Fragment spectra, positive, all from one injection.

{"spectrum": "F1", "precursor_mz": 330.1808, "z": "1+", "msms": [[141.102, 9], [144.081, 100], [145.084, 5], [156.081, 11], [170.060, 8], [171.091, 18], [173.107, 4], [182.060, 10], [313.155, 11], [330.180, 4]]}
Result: Likely formula C18H23N3O3 ([M+H]+, ion C18H24N3O3+). Likely class: Carboxylic acids and derivatives. Estimated probability 1.00. Retention 3.5 min.
Annotated peaks: m/z 141.102 C7H13N2O+; m/z 144.081 C10H10N+; m/z 156.081 C11H10N+; m/z 170.060 C11H8NO+; m/z 171.091 C11H11N2+; m/z 173.107 C11H13N2+; m/z 182.060 C12H8NO+; m/z 313.155 C18H21N2O3+; m/z 330.180 C18H24N3O3+ (precursor)
Possible structures for C18H23N3O3 [M+H]+ (probability): CC(C)CC(NC(=O)C1Cc2c([nH]c3ccccc23)CN1)C(=O)O (in silico) (0.10); CCC(C)C(NC(=O)C1Cc2c([nH]c3ccccc23)CN1)C(=O)O (in silico) (0.03); not listed (0.87)

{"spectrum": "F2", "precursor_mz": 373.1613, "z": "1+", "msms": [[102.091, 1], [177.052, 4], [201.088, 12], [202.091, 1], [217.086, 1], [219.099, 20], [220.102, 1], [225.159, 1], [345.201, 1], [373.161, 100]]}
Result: Likely formula C19H26O6 ([M+Na]+, ion C19H26NaO6+). Estimated probability 0.93. Retention 3.5 min.
Annotated peaks: m/z 177.052 C8H10NaO3+; m/z 201.088 C11H14NaO2+; m/z 219.099 C11H16NaO3+; m/z 373.161 C19H26NaO6+ (precursor)
Possible structures for C19H26O6 [M+Na]+ (probability): CC1=CC(O)C2C(=O)OC(C)CC=CC(=O)C(O)C(O)CC=CC2C1 (0.13); CC(O)(C=CC1CC=CC(=O)O1)C(O)CC(O)C=CC=CC=CCO (0.03); not listed (0.84)

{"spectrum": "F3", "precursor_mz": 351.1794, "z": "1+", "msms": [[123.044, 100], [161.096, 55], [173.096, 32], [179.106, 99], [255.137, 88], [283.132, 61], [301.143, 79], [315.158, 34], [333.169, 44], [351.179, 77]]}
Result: Likely formula C19H26O6 ([M+H]+, ion C19H27O6+). Estimated probability 0.87. Retention 3.5 min.
Annotated peaks: m/z 123.044 C7H7O2+; m/z 161.096 C11H13O+; m/z 173.096 C12H13O+; m/z 179.106 C11H15O2+; m/z 255.137 C17H19O2+; m/z 283.132 C18H19O3+; m/z 301.143 C18H21O4+; m/z 315.158 C19H23O4+; m/z 333.169 C19H25O5+; m/z 351.179 C19H27O6+ (precursor)

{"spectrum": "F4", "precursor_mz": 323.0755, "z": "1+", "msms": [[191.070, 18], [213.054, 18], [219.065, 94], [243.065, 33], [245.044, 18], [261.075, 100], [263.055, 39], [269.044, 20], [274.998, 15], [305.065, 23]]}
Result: Likely formula C15H14O8 ([M+H]+, ion C15H15O8+). Estimated probability 0.99. Retention 3.6 min.
Annotated peaks: m/z 191.070 C11H11O3+; m/z 213.054 C13H9O3+; m/z 219.065 C12H11O4+; m/z 243.065 C14H11O4+; m/z 245.044 C13H9O5+; m/z 261.075 C14H13O5+; m/z 263.055 C13H11O6+; m/z 269.044 C15H9O5+; m/z 305.065 C15H13O7+
Possible structures for C15H14O8 [M+H]+ (probability): COc1cc(O)c(C(=O)O)c(C2=CC(=O)OC2(C)CC(=O)O)c1 (0.32); COc1cc(O)c2c(c1)C1(CC(=O)O)OC(=O)CC1(C)OC2=O (0.08); COc1cc(O)c2c(c1)C(=CC(=O)O)C(C)(CC(=O)O)OC2=O (0.06); not listed (0.54)

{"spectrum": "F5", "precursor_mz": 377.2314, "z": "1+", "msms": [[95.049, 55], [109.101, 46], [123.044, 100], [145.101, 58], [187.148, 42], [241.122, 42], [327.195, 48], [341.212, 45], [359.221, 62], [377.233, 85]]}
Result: Ion formula C22H33O5+; adduct and structure open. Likely class: Prenol lipids. Estimated probability 1.00. Retention 3.6 min.
Annotated peaks: m/z 95.049 C6H7O+; m/z 109.101 C8H13+; m/z 123.044 C7H7O2+; m/z 145.101 C11H13+; m/z 187.148 C14H19+; m/z 327.195 C21H27O3+; m/z 359.221 C22H31O4+; m/z 377.233 C22H33O5+ (precursor)

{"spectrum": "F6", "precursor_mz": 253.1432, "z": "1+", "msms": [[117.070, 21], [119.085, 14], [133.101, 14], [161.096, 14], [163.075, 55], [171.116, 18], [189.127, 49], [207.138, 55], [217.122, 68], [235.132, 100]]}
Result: Level 3: related to the [M+H]+ ion of 14-Hydroxy-Parthenolide, C=C1C(=O)OC2C1CCC(CO)=CCCC1(C)OC21, with -C (-12.0000 Da). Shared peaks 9, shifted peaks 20. Likely C14H20O4, observed as [M+H]+. Treat the relationship as a lead only. Retention 3.5 min.
Annotated peaks: m/z 117.070 C9H9+; m/z 119.085 C9H11+; m/z 133.101 C10H13+; m/z 161.096 C11H13O+; m/z 171.116 C13H15+; m/z 189.127 C13H17O+; m/z 207.138 C13H19O2+; m/z 217.122 C14H17O2+; m/z 235.132 C14H19O3+

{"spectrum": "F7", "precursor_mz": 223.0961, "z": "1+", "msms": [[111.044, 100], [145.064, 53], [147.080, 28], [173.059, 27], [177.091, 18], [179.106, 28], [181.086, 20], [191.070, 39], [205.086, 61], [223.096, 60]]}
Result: Ion formula C12H15O4+; adduct and structure open. Estimated probability 1.00. Retention 3.6 min.
Annotated peaks: m/z 111.044 C6H7O2+; m/z 145.064 C10H9O+; m/z 147.080 C10H11O+; m/z 173.059 C11H9O2+; m/z 177.091 C11H13O2+; m/z 179.106 C11H15O2+; m/z 181.086 C10H13O3+; m/z 191.070 C11H11O3+; m/z 205.086 C12H13O3+; m/z 223.096 C12H15O4+ (precursor)

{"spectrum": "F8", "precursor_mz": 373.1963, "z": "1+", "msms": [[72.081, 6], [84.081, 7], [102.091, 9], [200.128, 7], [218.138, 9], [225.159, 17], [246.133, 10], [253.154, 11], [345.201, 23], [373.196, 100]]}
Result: Ion formula C17H29N2O7+; adduct and structure open. Estimated probability 0.93. Retention 3.4 min.
Annotated peaks: m/z 72.081 C4H10N+; m/z 84.081 C5H10N+; m/z 102.091 C5H12NO+; m/z 200.128 C10H18NO3+; m/z 218.138 C10H20NO4+; m/z 225.159 C12H21N2O2+; m/z 246.133 C11H20NO5+; m/z 253.154 C13H21N2O3+; m/z 345.201 C16H29N2O6+; m/z 373.196 C17H29N2O7+ (precursor)

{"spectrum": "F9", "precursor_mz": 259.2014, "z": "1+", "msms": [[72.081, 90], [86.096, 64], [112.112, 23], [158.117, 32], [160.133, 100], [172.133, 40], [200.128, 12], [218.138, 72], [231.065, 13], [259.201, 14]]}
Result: Likely formula C13H26N2O3 ([M+H]+, ion C13H27N2O3+). Likely class: Carboxylic acids and derivatives. Estimated probability 0.91. Retention 3.4 min.
Annotated peaks: m/z 72.081 C4H10N+; m/z 86.096 C5H12N+; m/z 112.112 C7H14N+; m/z 158.117 C8H16NO2+; m/z 160.133 C8H18NO2+; m/z 172.133 C9H18NO2+; m/z 200.128 C10H18NO3+; m/z 259.201 C13H27N2O3+ (precursor)
Possible structures for C13H26N2O3 [M+H]+ (probability): CCOC(=O)C(NC(=O)C(N)C(C)C)C(C)CC (in silico) (0.13); not listed (0.87)

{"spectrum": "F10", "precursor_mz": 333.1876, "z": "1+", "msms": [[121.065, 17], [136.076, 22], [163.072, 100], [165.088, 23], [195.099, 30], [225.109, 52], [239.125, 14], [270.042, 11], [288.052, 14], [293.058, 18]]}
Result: Likely formula C12H24N6O5 ([M+H]+, ion C12H25N6O5+). Estimated probability 0.92. Retention 3.3 min.
Annotated peaks: m/z 121.065 C8H9O+; m/z 136.076 C8H10NO+; m/z 163.072 C6H7N6+; m/z 165.088 C6H9N6+; m/z 239.125 C9H15N6O2+
Possible structures for C12H24N6O5 [M+H]+ (probability): COCN(COC)c1nc(NCO)nc(N(COC)COC)n1 (0.47); COCNc1nc(N(CO)COC)nc(N(COC)COC)n1 (0.30); not listed (0.23)

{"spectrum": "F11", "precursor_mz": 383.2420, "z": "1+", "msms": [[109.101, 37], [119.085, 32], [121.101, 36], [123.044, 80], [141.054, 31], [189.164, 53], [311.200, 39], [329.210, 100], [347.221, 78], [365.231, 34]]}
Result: Ion formula C21H35O6+; adduct and structure open. Likely class: Prenol lipids. Estimated probability 1.00. Retention 3.6 min.
Annotated peaks: m/z 109.101 C8H13+; m/z 119.085 C9H11+; m/z 123.044 C7H7O2+; m/z 141.054 C7H9O3+; m/z 189.164 C14H21+; m/z 311.200 C21H27O2+; m/z 329.210 C21H29O3+; m/z 347.221 C21H31O4+; m/z 365.231 C21H33O5+

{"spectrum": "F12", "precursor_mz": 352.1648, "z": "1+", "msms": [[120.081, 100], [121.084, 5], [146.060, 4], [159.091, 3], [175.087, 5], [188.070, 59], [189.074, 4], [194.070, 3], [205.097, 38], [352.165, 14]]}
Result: Neutral formula C20H21N3O3 ([M+H]+); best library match H-phe-trp-oh, SMILES NC(Cc1ccccc1)C(=O)NC(Cc1c[nH]c2ccccc12)C(=O)O. Regioisomers cannot be ruled out by MS2. Class: Organic acids and derivatives > Carboxylic acids and derivatives. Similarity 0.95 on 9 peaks. Retention 3.3 min.
Annotated peaks: m/z 120.081 C8H10N+ phenylalanine immonium; m/z 146.060 C9H8NO+; m/z 159.091 C10H11N2+ tryptophan immonium; m/z 175.087 C10H11N2O+; m/z 188.070 C11H10NO2+ (*C(Cc1c[nH]c2ccccc12)C(=O)O); m/z 205.097 C11H13N2O2+ (*NC(Cc1c[nH]c2ccccc12)C(=O)O); m/z 352.165 C20H22N3O3+ (precursor)

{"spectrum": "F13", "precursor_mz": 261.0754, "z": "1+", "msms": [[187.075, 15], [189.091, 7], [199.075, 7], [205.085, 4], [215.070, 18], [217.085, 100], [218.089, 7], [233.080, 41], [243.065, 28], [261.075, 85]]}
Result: Ion formula C14H13O5+; adduct and structure open. Estimated probability 1.00. Retention 3.5 min.
Annotated peaks: m/z 187.075 C12H11O2+; m/z 189.091 C12H13O2+; m/z 199.075 C13H11O2+; m/z 215.070 C13H11O3+; m/z 217.085 C13H13O3+; m/z 233.080 C13H13O4+; m/z 243.065 C14H11O4+; m/z 261.075 C14H13O5+ (precursor)

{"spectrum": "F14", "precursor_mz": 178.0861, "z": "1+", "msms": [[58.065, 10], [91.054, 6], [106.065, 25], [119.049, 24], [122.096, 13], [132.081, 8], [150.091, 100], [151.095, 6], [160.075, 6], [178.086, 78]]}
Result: Ion formula C10H12NO2+; adduct and structure open. Estimated probability 1.00. Retention 3.5 min.
Annotated peaks: m/z 58.065 C3H8N+; m/z 91.054 C7H7+; m/z 106.065 C7H8N+; m/z 119.049 C8H7O+; m/z 122.096 C8H12N+; m/z 132.081 C9H10N+; m/z 150.091 C9H12NO+; m/z 160.075 C10H10NO+; m/z 178.086 C10H12NO2+ (precursor)

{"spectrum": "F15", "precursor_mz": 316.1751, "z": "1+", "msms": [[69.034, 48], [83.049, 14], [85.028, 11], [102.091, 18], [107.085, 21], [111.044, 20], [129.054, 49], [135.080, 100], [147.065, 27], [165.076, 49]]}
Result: Ion formula C15H26NO6+; adduct and structure open. Estimated probability 0.99. Retention 3.3 min.
Annotated peaks: m/z 69.034 C4H5O+; m/z 83.049 C5H7O+; m/z 85.028 C4H5O2+; m/z 107.085 C8H11+; m/z 111.044 C6H7O2+; m/z 129.054 C6H9O3+; m/z 135.080 C9H11O+; m/z 147.065 C6H11O4+; m/z 165.076 C6H13O5+

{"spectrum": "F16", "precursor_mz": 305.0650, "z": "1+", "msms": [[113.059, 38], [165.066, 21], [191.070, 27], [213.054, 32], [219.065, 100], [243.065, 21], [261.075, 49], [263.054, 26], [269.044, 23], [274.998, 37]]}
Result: Ion formula C15H13O7+; adduct and structure open. Estimated probability 1.00. Retention 3.6 min.
Annotated peaks: m/z 191.070 C11H11O3+; m/z 213.054 C13H9O3+; m/z 219.065 C12H11O4+; m/z 243.065 C14H11O4+; m/z 261.075 C14H13O5+; m/z 263.054 C13H11O6+; m/z 269.044 C15H9O5+

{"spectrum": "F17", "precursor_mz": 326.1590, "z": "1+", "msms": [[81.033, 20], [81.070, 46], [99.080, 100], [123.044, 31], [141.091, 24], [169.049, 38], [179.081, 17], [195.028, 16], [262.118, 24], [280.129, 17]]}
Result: Ion formula C16H24NO6+; adduct and structure open. Estimated probability 1.00. Retention 3.4 min.
Annotated peaks: m/z 81.033 C5H5O+; m/z 81.070 C6H9+; m/z 99.080 C6H11O+; m/z 123.044 C7H7O2+; m/z 141.091 C8H13O2+; m/z 169.049 C8H9O4+; m/z 195.028 C9H7O5+

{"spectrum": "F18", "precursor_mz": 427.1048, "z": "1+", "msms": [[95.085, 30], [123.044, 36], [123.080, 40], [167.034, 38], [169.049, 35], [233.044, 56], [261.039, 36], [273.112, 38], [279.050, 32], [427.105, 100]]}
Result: Ion formula C19H23O9S+; adduct and structure open. Estimated probability 0.99. Retention 3.6 min.
Annotated peaks: m/z 95.085 C7H11+; m/z 123.044 C7H7O2+; m/z 123.080 C8H11O+; m/z 167.034 C8H7O4+; m/z 169.049 C8H9O4+; m/z 233.044 C12H9O5+; m/z 261.039 C13H9O6+; m/z 273.112 C16H17O4+; m/z 279.050 C13H11O7+; m/z 427.105 C19H23O9S+ (precursor)

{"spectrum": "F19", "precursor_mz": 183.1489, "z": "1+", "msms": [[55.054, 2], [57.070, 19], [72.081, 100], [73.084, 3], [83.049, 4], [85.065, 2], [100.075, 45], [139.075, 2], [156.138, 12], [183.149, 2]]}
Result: Ion formula C10H19N2O+; adduct and structure open. Estimated probability 1.00. Retention 3.6 min.
Annotated peaks: m/z 57.070 C4H9+; m/z 72.081 C4H10N+; m/z 83.049 C5H7O+; m/z 100.075 C5H10NO+; m/z 156.138 C9H18NO+; m/z 183.149 C10H19N2O+ (precursor)

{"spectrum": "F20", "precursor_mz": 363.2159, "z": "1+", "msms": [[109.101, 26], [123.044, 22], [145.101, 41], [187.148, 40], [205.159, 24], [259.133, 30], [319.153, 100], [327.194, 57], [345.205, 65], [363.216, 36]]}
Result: Ion formula C21H31O5+; adduct and structure open. Estimated probability 1.00. Retention 3.6 min.
Annotated peaks: m/z 109.101 C8H13+; m/z 123.044 C7H7O2+; m/z 145.101 C11H13+; m/z 187.148 C14H19+; m/z 205.159 C14H21O+; m/z 259.133 C16H19O3+; m/z 319.153 C18H23O5+; m/z 327.194 C21H27O3+; m/z 345.205 C21H29O4+; m/z 363.216 C21H31O5+ (precursor)

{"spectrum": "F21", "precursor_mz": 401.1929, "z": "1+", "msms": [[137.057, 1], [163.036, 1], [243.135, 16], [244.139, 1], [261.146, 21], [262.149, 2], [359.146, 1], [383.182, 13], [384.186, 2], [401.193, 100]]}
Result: Likely formula C21H30O6 ([M+Na]+, ion C21H30NaO6+). Estimated probability 0.99. Retention 3.4 min.
Annotated peaks: m/z 137.057 C6H10NaO2+; m/z 163.036 C7H8NaO3+; m/z 243.135 C14H20NaO2+; m/z 261.146 C14H22NaO3+; m/z 383.182 C21H28NaO5+; m/z 401.193 C21H30NaO6+ (precursor)
Possible structures for C21H30O6 [M+Na]+ (probability): CC1CC(=O)C2=C(O1)OC1(C)CCC3(O)C(C)(C)C(O)CC(=O)C3(C)C1C2 (0.07); C=CC1(C)C2CC3=C(OC(C)CC3=O)OC2(C)CCC1(O)C(C)(C)C(=O)O (0.04); CC1CC(=O)C2=C(O1)OC1(C)C(O)CC3C(C)(C)C(O)CC(=O)C3(C)C1C2 (0.03); not listed (0.86)

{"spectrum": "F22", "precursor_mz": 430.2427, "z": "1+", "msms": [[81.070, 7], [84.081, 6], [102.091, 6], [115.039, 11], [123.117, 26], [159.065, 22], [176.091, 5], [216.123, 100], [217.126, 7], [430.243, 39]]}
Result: Ion formula C21H36NO8+; adduct and structure open. Likely class: Carboxylic acids and derivatives. Estimated probability 0.99. Retention 3.4 min.
Annotated peaks: m/z 81.070 C6H9+; m/z 84.081 C5H10N+; m/z 102.091 C5H12NO+; m/z 115.039 C5H7O3+; m/z 123.117 C9H15+; m/z 159.065 C7H11O4+; m/z 176.091 C7H14NO4+; m/z 216.123 C10H18NO4+; m/z 430.243 C21H36NO8+ (precursor)

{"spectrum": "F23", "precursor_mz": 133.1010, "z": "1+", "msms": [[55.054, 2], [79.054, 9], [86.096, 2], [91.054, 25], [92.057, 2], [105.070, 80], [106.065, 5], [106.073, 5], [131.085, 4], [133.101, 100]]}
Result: Ion formula C10H13+; adduct and structure open. Estimated probability 1.00. Retention 3.6 min.
Annotated peaks: m/z 79.054 C6H7+; m/z 91.054 C7H7+; m/z 105.070 C8H9+; m/z 133.101 C10H13+ (precursor)

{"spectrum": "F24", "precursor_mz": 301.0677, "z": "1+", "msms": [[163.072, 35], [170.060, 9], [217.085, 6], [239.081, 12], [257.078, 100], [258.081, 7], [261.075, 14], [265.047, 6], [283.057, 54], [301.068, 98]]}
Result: Likely formula C14H14O6 ([M+Na]+, ion C14H14NaO6+). Estimated probability 0.93. Retention 3.5 min.
Annotated peaks: m/z 217.085 C13H13O3+; m/z 257.078 C13H14NaO4+; m/z 261.075 C14H13O5+; m/z 283.057 C14H12NaO5+; m/z 301.068 C14H14NaO6+ (precursor)

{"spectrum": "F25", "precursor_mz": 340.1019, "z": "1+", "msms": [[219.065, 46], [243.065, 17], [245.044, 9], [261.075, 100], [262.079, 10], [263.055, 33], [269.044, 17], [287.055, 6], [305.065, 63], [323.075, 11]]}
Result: Ion formula C15H18NO8+; adduct and structure open. Estimated probability 1.00. Retention 3.6 min.
Annotated peaks: m/z 219.065 C12H11O4+; m/z 243.065 C14H11O4+; m/z 245.044 C13H9O5+; m/z 261.075 C14H13O5+; m/z 263.055 C13H11O6+; m/z 269.044 C15H9O5+; m/z 287.055 C15H11O6+; m/z 305.065 C15H13O7+; m/z 323.075 C15H15O8+

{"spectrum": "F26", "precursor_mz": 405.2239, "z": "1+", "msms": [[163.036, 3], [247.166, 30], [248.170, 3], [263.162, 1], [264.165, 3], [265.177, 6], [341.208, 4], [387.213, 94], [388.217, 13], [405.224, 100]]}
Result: Likely formula C21H34O6 ([M+Na]+, ion C21H34NaO6+). Likely class: Prenol lipids. Estimated probability 0.95. Retention 3.5 min.
Annotated peaks: m/z 247.166 C14H24NaO2+; m/z 265.177 C14H26NaO3+; m/z 387.213 C21H32NaO5+; m/z 405.224 C21H34NaO6+ (precursor)

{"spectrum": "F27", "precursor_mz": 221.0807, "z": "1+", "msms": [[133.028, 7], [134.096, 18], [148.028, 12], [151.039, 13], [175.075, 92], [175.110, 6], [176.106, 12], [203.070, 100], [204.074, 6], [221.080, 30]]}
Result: Likely formula C12H12O4 ([M+H]+, ion C12H13O4+). Estimated probability 0.94. Retention 3.3 min.
Annotated peaks: m/z 133.028 C8H5O2+; m/z 151.039 C8H7O3+; m/z 175.075 C11H11O2+; m/z 203.070 C12H11O3+; m/z 221.080 C12H13O4+ (precursor)

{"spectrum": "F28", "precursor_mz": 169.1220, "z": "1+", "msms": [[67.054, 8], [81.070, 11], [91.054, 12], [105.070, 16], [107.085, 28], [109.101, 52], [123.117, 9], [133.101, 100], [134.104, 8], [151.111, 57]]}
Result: Ion formula C10H17O2+; adduct and structure open. Estimated probability 1.00. Retention 3.6 min.
Annotated peaks: m/z 67.054 C5H7+; m/z 81.070 C6H9+; m/z 91.054 C7H7+; m/z 105.070 C8H9+; m/z 107.085 C8H11+; m/z 109.101 C8H13+; m/z 123.117 C9H15+; m/z 133.101 C10H13+; m/z 151.111 C10H15O+

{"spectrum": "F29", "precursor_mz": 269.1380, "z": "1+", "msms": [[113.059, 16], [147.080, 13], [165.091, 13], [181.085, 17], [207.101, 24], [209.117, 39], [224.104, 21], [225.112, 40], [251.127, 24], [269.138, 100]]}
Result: Ion formula C14H21O5+; adduct and structure open. Estimated probability 1.00. Retention 3.6 min.
Annotated peaks: m/z 113.059 C6H9O2+; m/z 147.080 C10H11O+; m/z 165.091 C10H13O2+; m/z 181.085 C10H13O3+; m/z 207.101 C12H15O3+; m/z 209.117 C12H17O3+; m/z 224.104 C12H16O4+•; m/z 225.112 C12H17O4+; m/z 251.127 C14H19O4+; m/z 269.138 C14H21O5+ (precursor)

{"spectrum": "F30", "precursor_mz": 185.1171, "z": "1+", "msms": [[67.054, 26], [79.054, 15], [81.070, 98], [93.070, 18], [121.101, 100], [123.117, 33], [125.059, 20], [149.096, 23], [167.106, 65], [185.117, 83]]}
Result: Likely formula C10H16O3 ([M+H]+, ion C10H17O3+). Estimated probability 0.94. Retention 3.5 min.
Annotated peaks: m/z 67.054 C5H7+; m/z 79.054 C6H7+; m/z 81.070 C6H9+; m/z 93.070 C7H9+; m/z 123.117 C9H15+; m/z 125.059 C7H9O2+; m/z 149.096 C10H13O+; m/z 167.106 C10H15O2+; m/z 185.117 C10H17O3+ (precursor)

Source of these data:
Source: Alternaria
Acquired on: Q Exactive
Time: 3 weeks
Extract: ethyl acetate
Material: fungal culture extract
Method: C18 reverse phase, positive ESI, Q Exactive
Study: Chemical and Genetic Fungal Diversity
